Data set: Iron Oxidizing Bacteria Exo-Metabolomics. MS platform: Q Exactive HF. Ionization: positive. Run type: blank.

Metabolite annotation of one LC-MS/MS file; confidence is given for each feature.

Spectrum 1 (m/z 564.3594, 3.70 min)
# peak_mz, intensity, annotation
87.0446, 0.11, C4H7O2+
89.0602, 1.00, C4H9O2+
133.0861, 0.38, C6H13O3+
177.1120, 0.08, C8H17O4+
ID: Level 3: C24H50O13 | [M+NH4]+ | dodecaethylene glycol or isomer | C(CO)OCCOCCOCCOCCOCCOCCOCCOCCOCCOCCOCCO

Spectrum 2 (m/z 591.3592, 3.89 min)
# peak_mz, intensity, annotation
74.0969, 0.04, 
87.0444, 0.12, C4H7O2+
89.0602, 1.00, C4H9O2+
107.0710, 0.03, 
133.0860, 0.34, C6H13O3+
177.1128, 0.04, C8H17O4+
ID: Formula C26H54O14, ion [M+H]+. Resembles HO-PEG13-OH (OCCOCCOCCOCCOCCOCCOCCOCCOCCOCCOCCOCCOCCO) but not peak for peak; possibly an isomer.

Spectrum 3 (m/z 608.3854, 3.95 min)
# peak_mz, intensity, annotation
54.9596, 0.06, 
87.0446, 0.13, C4H7O2+
89.0602, 1.00, C4H9O2+ (*CCOCCO)
133.0858, 0.38, C6H13O3+ (*CCOCCOCCO)
177.1107, 0.07, 
219.2340, 0.05, 
221.1534, 0.08, C14H21O2+
221.1750, 0.11, C11H25O4+
265.0172, 0.05, 
319.0690, 0.05, 
ID: Best structure, with high confidence: HO-PEG13-OH, OCCOCCOCCOCCOCCOCCOCCOCCOCCOCCOCCOCCOCCO (C26H54O14, [M+NH4]+). Class: Organooxygen compounds.
Ranked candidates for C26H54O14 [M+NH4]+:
  HO-PEG13-OH, OCCOCCOCCOCCOCCOCCOCCOCCOCCOCCOCCOCCOCCO, p=94%
  not listed, p=6%

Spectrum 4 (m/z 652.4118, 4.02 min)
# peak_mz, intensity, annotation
87.0446, 0.14, C4H7O2+
89.0602, 1.00, C4H9O2+
133.0860, 0.44, C6H13O3+
177.1122, 0.09, C8H17O4+
ID: Tentative: HO-PEG14-OH (C28H58O15, [M+NH4]+), OCCOCCOCCOCCOCCOCCOCCOCCOCCOCCOCCOCCOCCOCCO, or a close isomer.

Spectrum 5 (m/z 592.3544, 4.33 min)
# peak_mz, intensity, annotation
51.9284, 0.03, 
57.0704, 0.05, C4H9+
73.0290, 1.00, C3H5O2+
73.0656, 0.04, C4H9O+
74.0970, 0.35, 
87.0443, 0.06, C4H7O2+
89.0602, 0.56, C4H9O2+
131.0707, 0.04, 
133.0855, 0.21, C6H13O3+
175.0964, 0.04, 
234.2858, 0.04, 
303.3181, 0.06, 
306.7942, 0.04, 
ID: The ion is C25H54NO14+. Class: Carboxylic acids and derivatives.

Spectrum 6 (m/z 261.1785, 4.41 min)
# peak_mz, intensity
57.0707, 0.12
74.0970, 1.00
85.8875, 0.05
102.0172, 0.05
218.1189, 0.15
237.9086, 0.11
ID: Unknown.

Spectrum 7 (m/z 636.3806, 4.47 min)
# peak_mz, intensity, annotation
73.0290, 1.00, C3H5O2+
74.0970, 0.06, 
87.0443, 0.06, C4H7O2+
89.0602, 0.53, C4H9O2+
133.0863, 0.23, C6H13O3+
177.1119, 0.06, C8H17O4+
217.8709, 0.10, 
303.3391, 0.04, 
ID: Likely formula C27H54O15 ([M+NH4]+, ion C27H58NO15+). Class: Carboxylic acids and derivatives.
Ranked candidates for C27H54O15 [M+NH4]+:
  O=C(O)CCOCCOCCOCCOCCOCCOCCOCCOCCOCCOCCOCCOCCO, p=16%
  O=COCCOCCOCCOCCOCCOCCOCCOCCOCCOCCOCCOCCOCCO (in silico), p=11%
  COC(=O)COCCOCCOCCOCCOCCOCCOCCOCCOCCOCCOCCOCCO, p=7%
  not listed, p=66%

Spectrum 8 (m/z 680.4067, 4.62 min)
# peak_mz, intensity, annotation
73.0290, 1.00, C3H5O2+
74.0969, 0.09, 
87.0444, 0.13, C4H7O2+
89.0602, 0.59, C4H9O2+
133.0860, 0.27, C6H13O3+
177.1127, 0.04, C8H17O4+
205.1057, 0.05, 
223.8495, 0.03, 
ID: Likely formula C29H58O16 ([M+NH4]+, ion C29H62NO16+). Class: Carboxylic acids and derivatives.
Ranked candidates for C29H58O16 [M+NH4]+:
  O=COCCOCCOCCOCCOCCOCCOCCOCCOCCOCCOCCOCCOCCOCCO (in silico), p=18%
  O=C(O)CCOCCOCCOCCOCCOCCOCCOCCOCCOCCOCCOCCOCCOCCO, p=7%
  COC(=O)COCCOCCOCCOCCOCCOCCOCCOCCOCCOCCOCCOCCOCCO, p=4%
  not listed, p=71%

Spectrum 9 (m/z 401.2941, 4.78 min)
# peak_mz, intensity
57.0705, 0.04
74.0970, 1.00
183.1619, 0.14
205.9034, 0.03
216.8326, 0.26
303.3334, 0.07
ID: Unknown.

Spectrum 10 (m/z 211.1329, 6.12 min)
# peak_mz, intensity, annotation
69.0705, 0.04, C5H9+
70.0658, 0.19, 
71.0497, 0.15, C4H7O+
81.0703, 0.03, 
86.0969, 0.28, 
95.0857, 0.07, C7H11+
97.0650, 0.03, 
98.0605, 0.09, 
107.0860, 0.04, 
111.0443, 0.19, C6H7O2+
113.0599, 0.05, C6H9O2+ loss of C6H10O
123.0806, 1.00, C8H11O+ loss of C4H8O2
125.0963, 0.17, C8H13O+ loss of C4H6O2
127.0754, 0.04, C7H11O2+ loss of C5H8O
130.9821, 0.03, 
141.0910, 0.04, 
151.1119, 0.13, C10H15O+ loss of C2H4O2
153.0910, 0.76, C9H13O2+ loss of C3H6O
164.9854, 0.03, 
165.1276, 0.12, C11H17O+ loss of CH2O2
183.1493, 0.04, 
184.9925, 0.04, 
193.1227, 0.07, C12H17O2+ loss of H2O
211.1337, 0.76, C12H19O3+ (precursor)
ID: Level 4: C12H19O3+.

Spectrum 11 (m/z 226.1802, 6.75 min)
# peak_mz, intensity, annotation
55.0549, 0.24, C4H7+
57.0706, 0.20, C4H9+
67.0550, 0.24, C5H7+
69.0705, 0.30, C5H9+
71.0862, 0.12, C5H11+
79.0549, 0.12, C6H7+
81.0705, 0.58, C6H9+
83.0861, 0.71, C6H11+
85.0651, 0.06, C5H9O+
86.0603, 0.07, 
93.0705, 0.24, C7H9+
95.0861, 0.50, C7H11+
96.0812, 0.06, C6H10N+
97.0654, 0.16, C6H9O+
97.1016, 0.40, C7H13+
100.0764, 0.16, C5H10NO+
107.0858, 0.37, C8H11+
109.1015, 0.10, C8H13+
110.0966, 0.09, C7H12N+
111.0810, 0.17, C7H11O+
114.0918, 0.11, C6H12NO+
121.1014, 0.33, C9H13+
123.1169, 0.06, C9H15+
124.1120, 0.15, C8H14N+
125.0959, 0.09, C8H13O+
131.0857, 0.06, 
135.1168, 0.09, C10H15+ loss of C3H9NO2
138.1277, 0.12, C9H16N+ loss of C4H8O2
163.1482, 0.51, C12H19+ loss of CH5NO2
173.1329, 0.16, 
180.1748, 1.00, C12H22N+ loss of CH2O2
181.1587, 0.20, C12H21O+ loss of CH3NO
190.1587, 0.06, 
198.1861, 0.14, 
205.0018, 0.06, 
226.1804, 0.93, C13H24NO2+ (precursor)
ID: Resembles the [M+H-H2O]+ spectrum of FA 13:1;O2 (m/z 227.1642); the precursor differs by +HN -O. That gives C13H24NO2+. Reads as O replaced by NH (such as acid to amide). The scaffold is a hypothesis.

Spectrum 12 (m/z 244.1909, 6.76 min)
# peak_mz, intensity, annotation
55.0550, 0.06, C4H7+
57.0707, 0.07, C4H9+
67.0549, 0.05, C5H7+
69.0706, 0.08, C5H9+
71.0862, 0.05, C5H11+
81.0705, 0.17, C6H9+
83.0862, 0.20, C6H11+
93.0704, 0.07, C7H9+
95.0859, 0.13, C7H11+
97.0652, 0.07, C6H9O+
97.1017, 0.10, C7H13+
100.0763, 0.04, 
107.0858, 0.12, C8H11+
110.0970, 0.03, 
111.0809, 0.07, C7H11O+
114.0920, 0.04, C6H12NO+
121.1014, 0.11, C9H13+
124.1125, 0.05, C8H14N+
125.0958, 0.04, C8H13O+
138.1280, 0.04, 
163.1482, 0.25, C12H19+ loss of CH7NO3
172.9560, 0.05, 
173.1330, 0.06, C13H17+ loss of H9NO3
180.1749, 0.43, C12H22N+ loss of CH2O2 + H2O
181.1589, 0.10, C12H21O+ loss of CH5NO2
198.1845, 0.11, 
203.8838, 0.04, 
226.1801, 1.00, C13H24NO2+ loss of H2O
227.1641, 0.04, 
ID: Likely formula C13H25NO3 ([M+H]+, ion C13H26NO3+). Class: Fatty Acyls.
Ranked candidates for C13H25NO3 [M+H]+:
  13-amino-13-oxotridecanoic acid, NC(=O)CCCCCCCCCCCC(=O)O (in silico), p=21%
  not listed, p=79%

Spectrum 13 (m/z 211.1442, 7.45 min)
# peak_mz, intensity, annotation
55.0550, 0.16, C4H7+
57.0705, 0.07, C4H9+
67.0549, 0.16, C5H7+
69.0706, 0.23, C5H9+
70.0658, 0.53, C4H8N+
71.0498, 0.09, C4H7O+
81.0705, 0.29, C6H9+
83.0496, 0.06, C5H7O+
83.0861, 0.22, C6H11+
86.0970, 0.70, C5H12N+
91.0548, 0.06, C7H7+
93.0703, 0.10, C7H9+
95.0860, 0.45, C7H11+
97.0653, 0.12, C6H9O+
97.1016, 0.12, C7H13+
98.0605, 0.26, C5H8NO+
105.0699, 0.07, C8H9+
107.0858, 0.07, C8H11+
109.1016, 0.25, C8H13+
111.0443, 0.06, C6H7O2+
111.0807, 0.06, C7H11O+
119.0860, 0.11, C9H11+ loss of C2H8N2O2
123.0808, 0.24, C8H11O+ loss of C3H8N2O
130.9823, 0.08, 
133.1015, 0.14, C10H13+ loss of CH6N2O2
135.1167, 0.07, C10H15+ loss of CH4N2O2
147.1171, 0.07, 
151.1122, 0.06, C10H15O+ loss of CH4N2O
151.1483, 0.06, 
153.0911, 0.16, C9H13O2+ loss of C2H6N2
164.9851, 0.06, 
175.1486, 0.18, 
183.1496, 0.16, C10H19N2O+ loss of CO
188.0084, 0.08, 
193.1595, 0.07, 
211.1456, 1.00, C11H19N2O2+ (precursor)
ID: The ion is C11H19N2O2+. Class: Carboxylic acids and derivatives.

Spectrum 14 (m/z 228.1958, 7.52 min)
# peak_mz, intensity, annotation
55.0549, 0.21, C4H7+
57.0705, 0.07, C4H9+
60.0452, 0.06, C2H6NO+
67.0549, 0.36, C5H7+
69.0706, 0.20, C5H9+
71.0498, 0.05, C4H7O+
79.0549, 0.03, 
81.0705, 0.42, C6H9+
83.0861, 0.41, C6H11+
85.0653, 0.06, C5H9O+
91.0546, 0.04, C7H7+
93.0704, 0.10, C7H9+
95.0860, 1.00, C7H11+
97.0653, 0.07, C6H9O+
97.1016, 0.23, C7H13+
105.0704, 0.04, C8H9+
107.0857, 0.06, C8H11+
109.1016, 0.53, C8H13+
111.0808, 0.06, C7H11O+
113.9639, 0.04, 
119.0858, 0.08, C9H11+
121.1016, 0.04, 
123.0805, 0.03, 
123.1169, 0.06, C9H15+
133.1013, 0.12, C10H13+ loss of C3H13NO2
137.0964, 0.05, 
147.1167, 0.06, C11H15+ loss of C2H11NO2
149.1329, 0.04, C11H17+ loss of C2H9NO2
151.1485, 0.06, C11H19+ loss of C2H7NO2
163.9400, 0.05, 
175.1483, 0.34, C13H19+ loss of 2 H2O + NH3
181.9510, 0.04, 
193.1588, 0.12, C13H21O+ loss of H2O + NH3
205.0000, 0.05, 
210.1860, 0.05, C13H24NO+ loss of H2O
211.1695, 0.04, C13H23O2+ loss of NH3
ID: The ion is C13H26NO2+. Class: Fatty Acyls.

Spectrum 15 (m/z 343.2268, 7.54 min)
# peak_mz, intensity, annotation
55.0549, 0.12, C4H7+
69.0703, 0.10, C5H9+
73.0655, 0.21, C4H9O+
74.0969, 0.07, 
81.0705, 0.08, C6H9+
95.0859, 0.18, C7H11+
115.0756, 0.14, C6H11O2+
129.0702, 0.06, C10H9+
131.0852, 0.09, C10H11+
143.0856, 0.13, C11H11+
155.0862, 0.10, C12H11+
157.1017, 0.09, C12H13+
169.1011, 1.00, C13H13+
171.1169, 0.09, C13H15+
177.1277, 0.42, C12H17O+
183.1176, 0.28, C14H15+
185.1328, 0.12, C14H17+
195.1170, 0.08, C15H15+
197.1337, 0.13, C15H17+
201.1270, 0.15, 
203.1429, 0.11, C14H19O+
211.1493, 0.08, C16H19+
215.1417, 0.10, 
217.1582, 0.13, 
222.0724, 0.08, 
223.1482, 0.19, C17H19+
225.1638, 0.92, C17H21+
227.1428, 0.10, C16H19O+
240.2325, 0.53, 
241.1592, 0.26, C17H21O+
253.1594, 0.11, C18H21O+ loss of C4H10O2
279.2105, 0.21, 
283.2054, 0.07, 
297.2215, 1.00, C21H29O+ loss of CH2O2
325.2162, 0.14, C22H29O2+ loss of H2O
343.2261, 0.15, C22H31O3+ (precursor)
ID: The ion is C22H31O3+.

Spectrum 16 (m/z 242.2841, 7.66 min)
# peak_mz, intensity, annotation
57.0706, 0.32, C4H9+
71.0862, 0.36, C5H11+
85.0655, 0.01, 
130.1591, 0.11, C8H20N+
164.9850, 0.01, 
189.1306, 0.01, 
218.8917, 0.05, 
242.2842, 1.00, C16H36N+ (precursor)
ID: The ion is C16H36N+. Class: Organonitrogen compounds.

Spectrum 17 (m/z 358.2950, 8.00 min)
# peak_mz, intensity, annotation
57.0706, 0.10, C4H9+
74.0971, 1.00, C4H12N+
247.0438, 0.04, 
278.0183, 0.03, 
303.3237, 0.04, 
314.3849, 0.05, 
ID: The ion is C20H40NO4+.

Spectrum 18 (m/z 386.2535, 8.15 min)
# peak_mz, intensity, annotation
74.0970, 0.23, 
87.0446, 0.60, C4H7O2+
89.0602, 0.06, C4H9O2+
121.0650, 0.51, C8H9O+
133.0867, 0.05, C6H13O3+
163.0753, 0.22, C10H11O2+
177.1273, 0.84, C12H17O+
207.1015, 1.00, C12H15O3+
219.1387, 0.04, 
263.1639, 0.16, 
313.1650, 0.03, 
ID: The ion is C20H36NO6+. Class: Benzene and substituted derivatives.
